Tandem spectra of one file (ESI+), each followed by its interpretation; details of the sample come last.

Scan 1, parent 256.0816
m/z: 70.065 y: 10 id: C4H8N+; m/z: 112.087 y: 7; m/z: 150.055 y: 8 id: C8H8NO2+; m/z: 151.027 y: 5; m/z: 153.055 y: 8 id: C8H9O3+; m/z: 164.071 y: 6 id: C9H10NO2+ (C2H4O4 lost); m/z: 166.050 y: 50 id: C8H8NO3+ (C3H6O3 lost); m/z: 167.056 y: 7; m/z: 168.066 y: 18 id: C8H10NO3+ (C3H4O3 lost); m/z: 169.050 y: 7 id: C8H9O4+ (C3H5NO2 lost); m/z: 178.049 y: 5 id: C9H8NO3+ (C2H6O3 lost); m/z: 212.056 y: 100 id: C9H10NO5+ (C2H4O lost); m/z: 213.063 y: 73 id: C9H11NO5+•; m/z: 214.067 y: 8; m/z: 256.082 y: 94 id: C11H14NO6+ precursor.
What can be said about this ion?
Best ion formula, uncertain: C11H14NO6+. tR 30 s.

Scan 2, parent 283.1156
m/z: 70.065 y: 2; m/z: 81.034 y: 5 id: C5H5O+; m/z: 81.070 y: 2 id: C6H9+; m/z: 85.028 y: 2 id: C4H5O2+; m/z: 89.060 y: 5 id: C4H9O2+; m/z: 95.049 y: 3 id: C6H7O+; m/z: 95.085 y: 2 id: C7H11+; m/z: 97.065 y: 2 id: C6H9O+; m/z: 99.044 y: 6 id: C5H7O2+; m/z: 109.065 y: 5 id: C7H9O+; m/z: 121.028 y: 39 id: C7H5O2+; m/z: 122.032 y: 3; m/z: 123.081 y: 2; m/z: 125.060 y: 3 id: C7H9O2+; m/z: 137.060 y: 4 id: C8H9O2+; m/z: 139.039 y: 6 id: C7H7O3+; m/z: 165.055 y: 5 id: C9H9O3+; m/z: 167.071 y: 7 id: C9H11O3+; m/z: 181.048 y: 2; m/z: 195.065 y: 7 id: C10H11O4+ (C2H9NaO2 lost); m/z: 201.044 y: 2; m/z: 209.079 y: 2 id: C9H14NaO4+ (C3H6O2 lost); m/z: 219.055 y: 5; m/z: 225.073 y: 4 id: C9H14NaO5+ (C3H6O lost); m/z: 225.112 y: 2 id: C12H17O4+ (H3NaO2 lost); m/z: 237.124 y: 2; m/z: 265.105 y: 5 id: C12H18NaO5+ (H2O lost); m/z: 283.115 y: 100 id: C12H20NaO6+ precursor.
What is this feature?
C12H20NaO6+; most likely C12H20O6 as [M+Na]+. No structure assigned. tR 42 s.

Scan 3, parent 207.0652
m/z: 55.018 y: 5 id: C3H3O+; m/z: 81.070 y: 4; m/z: 87.044 y: 7 id: C4H7O2+; m/z: 111.080 y: 9; m/z: 115.054 y: 6 id: C9H7+ (C2H4O4 lost); m/z: 122.097 y: 9; m/z: 123.044 y: 48 id: C7H7O2+ (C4H4O2 lost); m/z: 133.065 y: 8 id: C9H9O+ (C2H2O3 lost); m/z: 143.049 y: 19 id: C10H7O+ (CH2O2 + H2O lost); m/z: 146.060 y: 19; m/z: 147.044 y: 16 id: C9H7O2+ (C2H4O2 lost); m/z: 149.060 y: 7 id: C9H9O2+ (C2H2O2 lost); m/z: 149.096 y: 6; m/z: 159.045 y: 4 id: C10H7O2+ (CH4O2 lost); m/z: 161.060 y: 100 id: C10H9O2+ (CH2O2 lost); m/z: 162.064 y: 13; m/z: 165.055 y: 6 id: C9H9O3+ (C2H2O lost); m/z: 177.055 y: 15 id: C10H9O3+ (CH2O lost); m/z: 178.049 y: 8; m/z: 179.070 y: 16 id: C10H11O3+ (CO lost); m/z: 189.055 y: 13 id: C11H9O3+ (H2O lost); m/z: 207.066 y: 30 id: C11H11O4+ precursor.
Identity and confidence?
Ion formula C11H11O4+; adduct and structure open. tR 43 s.

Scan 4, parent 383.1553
m/z: 69.034 y: 7 id: C4H5O+; m/z: 81.034 y: 6 id: C5H5O+; m/z: 85.029 y: 63 id: C4H5O2+; m/z: 97.028 y: 30 id: C5H5O2+; m/z: 99.044 y: 14 id: C5H7O2+; m/z: 103.039 y: 65 id: C4H7O3+; m/z: 109.029 y: 13 id: C6H5O2+; m/z: 115.039 y: 12 id: C5H7O3+; m/z: 127.039 y: 100 id: C6H7O3+; m/z: 128.043 y: 7; m/z: 140.069 y: 9; m/z: 145.050 y: 48 id: C6H9O4+; m/z: 157.050 y: 9 id: C7H9O4+; m/z: 163.060 y: 26 id: C6H11O5+; m/z: 169.123 y: 9 id: C10H17O2+; m/z: 175.060 y: 6 id: C7H11O5+; m/z: 184.072 y: 4; m/z: 197.079 y: 10; m/z: 209.079 y: 10.
Best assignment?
C15H27O11+; most likely C15H26O11 as [M+H]+. No structure assigned. tR 46 s.

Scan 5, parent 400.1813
m/z: 71.086 y: 12 id: C5H11+; m/z: 85.029 y: 55 id: C4H5O2+; m/z: 97.028 y: 21 id: C5H5O2+; m/z: 99.044 y: 11 id: C5H7O2+; m/z: 101.060 y: 4 id: C5H9O2+; m/z: 103.039 y: 73 id: C4H7O3+; m/z: 109.028 y: 6 id: C6H5O2+; m/z: 127.039 y: 100 id: C6H7O3+; m/z: 129.055 y: 5 id: C6H9O3+; m/z: 140.068 y: 68; m/z: 145.049 y: 52 id: C6H9O4+; m/z: 163.060 y: 51 id: C6H11O5+; m/z: 209.078 y: 5; m/z: 213.111 y: 28; m/z: 227.023 y: 4; m/z: 245.033 y: 14; m/z: 271.081 y: 6 id: C12H15O7+; m/z: 307.102 y: 7 id: C12H19O9+ (C3H11NO2 lost).
Annotation?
C15H30NO11+; most likely C15H26O11 as [M+NH4]+. No structure assigned. tR 47 s.
Ranked candidates for C15H26O11 [M+NH4]+: C=CCOC1OC(CO)C(OC2OC(CO)C(O)C(O)C2O)C(O)C1O 0.06; CC(CO)OC1OC(COC(=O)CC(C)(O)CC(=O)O)C(O)C(O)C1O (in silico) 0.05; C=CCOC1OC(COC2OC(CO)C(O)C(O)C2O)C(O)C(O)C1O 0.05; none of these 0.84

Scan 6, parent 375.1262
m/z: 85.064 y: 1 id: C5H9O+; m/z: 123.044 y: 2 id: C7H7O2+; m/z: 137.060 y: 11 id: C8H9O2+; m/z: 141.091 y: 1 id: C8H13O2+; m/z: 149.060 y: 1 id: C9H9O2+; m/z: 161.060 y: 2 id: C10H9O2+; m/z: 175.076 y: 1 id: C11H11O2+; m/z: 177.055 y: 1 id: C10H9O3+; m/z: 185.042 y: 1 id: C6H10NaO5+; m/z: 191.070 y: 1 id: C11H11O3+; m/z: 203.071 y: 3 id: C12H11O3+; m/z: 212.147 y: 1; m/z: 221.081 y: 1 id: C12H13O4+; m/z: 231.085 y: 3 id: C8H16NaO6+; m/z: 247.107 y: 1; m/z: 268.073 y: 1; m/z: 283.096 y: 1; m/z: 299.091 y: 2; m/z: 309.110 y: 1; m/z: 311.091 y: 2; m/z: 313.125 y: 12 id: C13H22NaO7+ (CH2O3 lost); m/z: 314.128 y: 3; m/z: 315.106 y: 2 id: C12H20NaO8+ (C2H4O2 lost); m/z: 329.103 y: 6; m/z: 330.105 y: 1; m/z: 357.115 y: 1 id: C14H22NaO9+ (H2O lost); m/z: 375.126 y: 100 id: C14H24NaO10+ precursor.
Which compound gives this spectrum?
C14H24NaO10+; most likely C14H24O10 as [M+Na]+. No structure assigned. tR 63 s.

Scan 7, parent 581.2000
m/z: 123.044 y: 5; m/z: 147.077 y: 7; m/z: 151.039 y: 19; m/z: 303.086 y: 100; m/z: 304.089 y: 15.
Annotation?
Not annotated. tR 65 s.

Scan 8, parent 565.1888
m/z: 185.042 y: 4 id: C6H10NaO5+; m/z: 205.048 y: 92 id: C9H10NaO4+; m/z: 206.052 y: 5; m/z: 403.137 y: 31 id: C19H24NaO8+; m/z: 404.138 y: 12; m/z: 565.189 y: 100 id: C25H34NaO13+ precursor.
What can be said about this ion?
C25H34NaO13+; most likely C25H34O13 as [M+Na]+. No structure assigned. tR 76 s.

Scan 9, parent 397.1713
m/z: 73.065 y: 10 id: C4H9O+; m/z: 85.029 y: 61 id: C4H5O2+; m/z: 97.029 y: 17 id: C5H5O2+; m/z: 99.044 y: 15 id: C5H7O2+; m/z: 99.081 y: 5 id: C6H11O+; m/z: 103.039 y: 78 id: C4H7O3+; m/z: 109.029 y: 11 id: C6H5O2+; m/z: 123.044 y: 6 id: C7H7O2+; m/z: 127.039 y: 100 id: C6H7O3+; m/z: 128.042 y: 6; m/z: 139.039 y: 5 id: C7H7O3+; m/z: 140.068 y: 20; m/z: 145.050 y: 49 id: C6H9O4+; m/z: 163.060 y: 39 id: C6H11O5+; m/z: 221.078 y: 4; m/z: 234.134 y: 5.
Identity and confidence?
C16H29O11+; most likely C16H28O11 as [M+H]+. No structure assigned. tR 79 s.

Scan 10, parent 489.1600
m/z: 71.049 y: 15 id: C4H7O+; m/z: 85.029 y: 22 id: C4H5O2+; m/z: 97.029 y: 14 id: C5H5O2+; m/z: 127.039 y: 6 id: C6H7O3+; m/z: 129.055 y: 6 id: C6H9O3+; m/z: 140.068 y: 6; m/z: 181.050 y: 100 id: C9H9O4+; m/z: 182.053 y: 11.
Which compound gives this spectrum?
Ion formula C21H29O13+; adduct and structure open. tR 83 s.

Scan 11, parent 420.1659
m/z: 91.054 y: 7 id: C7H7+; m/z: 97.028 y: 4 id: C5H5O2+; m/z: 123.044 y: 17 id: C7H7O2+; m/z: 133.065 y: 15 id: C9H9O+; m/z: 137.060 y: 21 id: C8H9O2+; m/z: 139.039 y: 10 id: C7H7O3+; m/z: 147.044 y: 8 id: C9H7O2+; m/z: 151.039 y: 69 id: C8H7O3+; m/z: 152.042 y: 6; m/z: 163.039 y: 5 id: C9H7O3+; m/z: 165.055 y: 9 id: C9H9O3+; m/z: 165.091 y: 11 id: C10H13O2+; m/z: 181.049 y: 10 id: C9H9O4+; m/z: 183.101 y: 6 id: C10H15O3+; m/z: 193.050 y: 8 id: C10H9O4+; m/z: 217.016 y: 4; m/z: 257.138 y: 5 id: C13H21O5+; m/z: 303.086 y: 100 id: C16H15O6+; m/z: 304.089 y: 20.
Identity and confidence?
Ion formula C21H26NO8+; adduct and structure open. tR 96 s.

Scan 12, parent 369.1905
m/z: 69.034 y: 6 id: C4H5O+; m/z: 71.049 y: 3 id: C4H7O+; m/z: 81.070 y: 4 id: C6H9+; m/z: 83.049 y: 5 id: C5H7O+; m/z: 85.029 y: 31 id: C4H5O2+; m/z: 93.070 y: 3 id: C7H9+; m/z: 97.028 y: 4 id: C5H5O2+; m/z: 99.044 y: 4 id: C5H7O2+; m/z: 109.029 y: 4 id: C6H5O2+; m/z: 119.086 y: 3 id: C9H11+; m/z: 123.044 y: 3 id: C7H7O2+; m/z: 123.117 y: 34 id: C9H15+; m/z: 125.060 y: 3 id: C7H9O2+; m/z: 127.039 y: 6 id: C6H7O3+; m/z: 127.076 y: 3 id: C7H11O2+; m/z: 131.070 y: 3 id: C6H11O3+; m/z: 140.068 y: 6; m/z: 145.086 y: 8 id: C7H13O3+; m/z: 145.102 y: 6 id: C11H13+; m/z: 147.117 y: 8 id: C11H15+; m/z: 149.096 y: 3 id: C10H13O+; m/z: 151.075 y: 3 id: C9H11O2+; m/z: 153.128 y: 4 id: C10H17O+; m/z: 189.127 y: 17 id: C13H17O+; m/z: 207.138 y: 15 id: C13H19O2+; m/z: 333.169 y: 5 id: C19H25O5+ (2 H2O lost); m/z: 351.180 y: 8 id: C19H27O6+ (H2O lost); m/z: 369.189 y: 100 id: C19H29O7+ precursor.
Identity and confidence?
Ion formula C19H29O7+; adduct and structure open. tR 102 s.

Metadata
Species: Homo sapiens
Instrument: Q Exactive
Time: day 2
Extract: ethanol-water (9:1)
Material: oral cavity swab
Method: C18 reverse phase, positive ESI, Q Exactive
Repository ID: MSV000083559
